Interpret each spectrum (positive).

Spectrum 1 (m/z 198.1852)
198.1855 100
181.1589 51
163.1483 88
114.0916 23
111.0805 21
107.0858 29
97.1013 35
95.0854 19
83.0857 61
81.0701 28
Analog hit: 3-hydroxylauric acid | CCCCCCCCCC(O)CC(=O)O | [M+H-H2O]+ | delta -0.9840 | +HN -O. Ion formula C12H24NO+. Likely change: O replaced by NH (such as acid to amide). The scaffold is a hypothesis. tR 9.0 min.
Annotated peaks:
81.0701 C6H9+
83.0857 C6H11+
95.0854 C7H11+
97.1013 C7H13+
107.0858 C8H11+
111.0805 C7H11O+
114.0916 C6H12NO+
163.1483 C12H19+
181.1589 C12H21O+
198.1855 C12H24NO+ (precursor)

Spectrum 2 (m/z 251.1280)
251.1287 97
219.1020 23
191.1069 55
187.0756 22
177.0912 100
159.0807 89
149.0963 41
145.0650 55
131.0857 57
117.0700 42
Ion formula C14H19O4+; adduct and structure open. tR 8.9 min.
Annotated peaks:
117.0700 C9H9+
131.0857 C10H11+
145.0650 C10H9O+
149.0963 C10H13O+
159.0807 C11H11O+
177.0912 C11H13O2+
187.0756 C12H11O2+
191.1069 C12H15O2+
219.1020 C13H15O3+
251.1287 C14H19O4+ (precursor)

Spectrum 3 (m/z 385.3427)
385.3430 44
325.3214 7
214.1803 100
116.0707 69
C22H45N2O3+; most likely C22H44N2O3 as [M+H]+. No structure assigned. tR 9.0 min.
Annotated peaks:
116.0707 C5H10NO2+
214.1803 C12H24NO2+
325.3214 C20H41N2O+
385.3430 C22H45N2O3+ (precursor)

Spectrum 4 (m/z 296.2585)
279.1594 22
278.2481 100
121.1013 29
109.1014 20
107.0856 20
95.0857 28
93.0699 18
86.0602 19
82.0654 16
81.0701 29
Ion formula C18H34NO2+; adduct and structure open. tR 9.0 min.
Annotated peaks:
81.0701 C6H9+
82.0654 C5H8N+
86.0602 C4H8NO+
93.0699 C7H9+
95.0857 C7H11+
107.0856 C8H11+
109.1014 C8H13+
121.1013 C9H13+
278.2481 C18H32NO+

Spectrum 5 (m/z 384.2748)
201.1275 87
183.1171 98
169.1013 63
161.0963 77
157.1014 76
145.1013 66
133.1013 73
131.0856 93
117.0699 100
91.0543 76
Ion formula C21H38NO5+; adduct and structure open. tR 8.9 min.
Annotated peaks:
91.0543 C7H7+
117.0699 C9H9+
131.0856 C10H11+
133.1013 C10H13+
145.1013 C11H13+
157.1014 C12H13+
161.0963 C11H13O+
169.1013 C13H13+
183.1171 C14H15+
201.1275 C14H17O+

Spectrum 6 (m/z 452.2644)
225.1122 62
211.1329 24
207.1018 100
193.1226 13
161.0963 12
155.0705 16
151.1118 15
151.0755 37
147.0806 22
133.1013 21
C24H38NO7+; most likely C24H34O7 as [M+NH4]+. No structure assigned. tR 9.0 min.
Annotated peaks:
133.1013 C10H13+
147.0806 C10H11O+
151.0755 C9H11O2+
151.1118 C10H15O+
155.0705 C8H11O3+
161.0963 C11H13O+
193.1226 C12H17O2+
207.1018 C12H15O3+
211.1329 C12H19O3+
225.1122 C12H17O4+

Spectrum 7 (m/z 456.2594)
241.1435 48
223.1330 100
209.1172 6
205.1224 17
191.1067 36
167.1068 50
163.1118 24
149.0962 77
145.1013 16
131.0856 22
C23H38NO8+; most likely C23H34O8 as [M+NH4]+. No structure assigned. tR 9.0 min.
Annotated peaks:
131.0856 C10H11+
145.1013 C11H13+
149.0962 C10H13O+
163.1118 C11H15O+
167.1068 C10H15O2+
191.1067 C12H15O2+
205.1224 C13H17O2+
209.1172 C12H17O3+
223.1330 C13H19O3+
241.1435 C13H21O4+

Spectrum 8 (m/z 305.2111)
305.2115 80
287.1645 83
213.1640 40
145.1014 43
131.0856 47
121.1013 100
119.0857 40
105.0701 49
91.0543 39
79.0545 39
Ion formula C19H29O3+; adduct and structure open. tR 9.0 min.
Annotated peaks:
79.0545 C6H7+
91.0543 C7H7+
105.0701 C8H9+
119.0857 C9H11+
121.1013 C9H13+
131.0856 C10H11+
145.1014 C11H13+
213.1640 C16H21+
305.2115 C19H29O3+ (precursor)

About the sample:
Source given for the study: Ocean Environmental Samples
Instrument: Q Exactive
Study design: Ocean environmental samples from a CCE P2107 cruise were analysed by LC-MS on a Q Exactive, with domoic acid and related toxin standards.
Setting: ocean, CCE P2107 cruise
Method: Q Exactive
Project: 220420 CCEP2107JA EnvMetabOrbi
